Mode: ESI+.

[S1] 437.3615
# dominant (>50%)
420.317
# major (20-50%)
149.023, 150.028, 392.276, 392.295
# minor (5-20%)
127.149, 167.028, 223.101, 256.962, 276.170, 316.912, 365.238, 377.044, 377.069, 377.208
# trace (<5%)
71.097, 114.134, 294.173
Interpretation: Not annotated. Observed at 4.8 min.

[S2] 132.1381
# dominant (>50%)
86.098 [C5H12N+], 132.138 [C7H18NO+ precursor]
# minor (5-20%)
58.068
# trace (<5%)
73.093, 90.087, 100.116, 114.131, 115.136
Interpretation: Likely formula C7H17NO ([M+H]+, ion C7H18NO+). Likely class: Organonitrogen compounds. Observed at 5.0 min.

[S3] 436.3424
# dominant (>50%)
391.283 [C24H39O4+], 436.341 [C26H46NO4+ precursor]
# major (20-50%)
149.023 [C8H5O3+]
# minor (5-20%)
167.034 [C8H7O4+], 279.157 [C16H23O4+]
# trace (<5%)
113.132, 261.143, 401.289
Interpretation: Likely formula C26H42O4 ([M+NH4]+, ion C26H46NO4+). Observed at 3.9 min.

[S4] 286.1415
# dominant (>50%)
201.055 [C12H9O3+ from *C(=O)C=CC=Cc1ccc2c(c1)OCO2], 286.145 [C17H20NO3+ precursor]
# minor (5-20%)
115.055 [C9H7+], 135.045 [C8H7O2+], 143.050 [C10H7O+], 171.045 [C11H7O2+]
# trace (<5%)
159.041, 173.059 [C11H9O2+ from *C=CC=Cc1ccc2c(c1)OCO2], 269.209
Interpretation: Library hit: Piperine; C17H19NO3; [M+H]+; O=C(C=CC=Cc1ccc2c(c1)OCO2)N1CCCCC1. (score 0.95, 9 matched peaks). Observed at 0.6 min.

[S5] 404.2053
# dominant (>50%)
387.180 [C22H27O6+]
# major (20-50%)
105.071 [C8H9+], 121.065 [C8H9O+], 404.207 [C22H30NO6+ precursor]
# minor (5-20%)
147.065 [C6H11O4+], 267.122 [C14H19O5+]
# trace (<5%)
69.036, 93.071 [C7H9+], 129.055 [C6H9O3+], 281.102, 369.169
Interpretation: Likely formula C22H26O6 ([M+NH4]+, ion C22H30NO6+). Observed at 0.5 min.
Structure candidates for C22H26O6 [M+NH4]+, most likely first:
  Cc1ccc(C2OC3COC(c4ccc(C)cc4)OC3C(C(O)CO)O2)cc1, p=0.47
  Cc1cccc(C2OC3COC(c4cccc(C)c4)OC3C(C(O)CO)O2)c1, p=0.06
  Cc1ccccc1C1OC2COC(c3ccccc3C)OC2C(C(O)CO)O1, p=0.05
  Cc1ccc(C2OCC(C3OC(c4ccc(C)cc4)OC3C(O)CO)O2)cc1, p=0.04
  something else, p=0.38

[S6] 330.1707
# dominant (>50%)
91.055 [C7H7+], 149.023 [C8H5O3+], 313.144 [C19H21O4+]
# major (20-50%)
205.086 [C12H13O3+]
# trace (<5%)
65.043, 121.027, 239.073, 330.173 [C19H24NO4+ precursor]
Interpretation: [M+NH4]+ of C19H20O4: Benzyl butyl phthalate, CCCCOC(=O)c1ccccc1C(=O)OCc1ccccc1, or an isomer much like it. Observed at 1.1 min.
Structure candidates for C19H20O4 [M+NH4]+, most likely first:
  Benzyl butyl phthalate, CCCCOC(=O)c1ccccc1C(=O)OCc1ccccc1, p=0.99
  something else, p=0.01

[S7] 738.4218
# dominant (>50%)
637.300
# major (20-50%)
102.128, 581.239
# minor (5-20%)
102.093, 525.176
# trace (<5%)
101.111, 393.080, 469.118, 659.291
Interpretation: Unassigned. Observed at 2.5 min.

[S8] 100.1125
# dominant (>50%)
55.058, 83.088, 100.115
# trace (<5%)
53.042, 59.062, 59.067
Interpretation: No confident match or formula. Observed at 2.9 min.

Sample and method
Species: Homo sapiens
This injection: material: white adipose tissue; method: positive ion mode; dose: 1 uM; time: 7 days
Study: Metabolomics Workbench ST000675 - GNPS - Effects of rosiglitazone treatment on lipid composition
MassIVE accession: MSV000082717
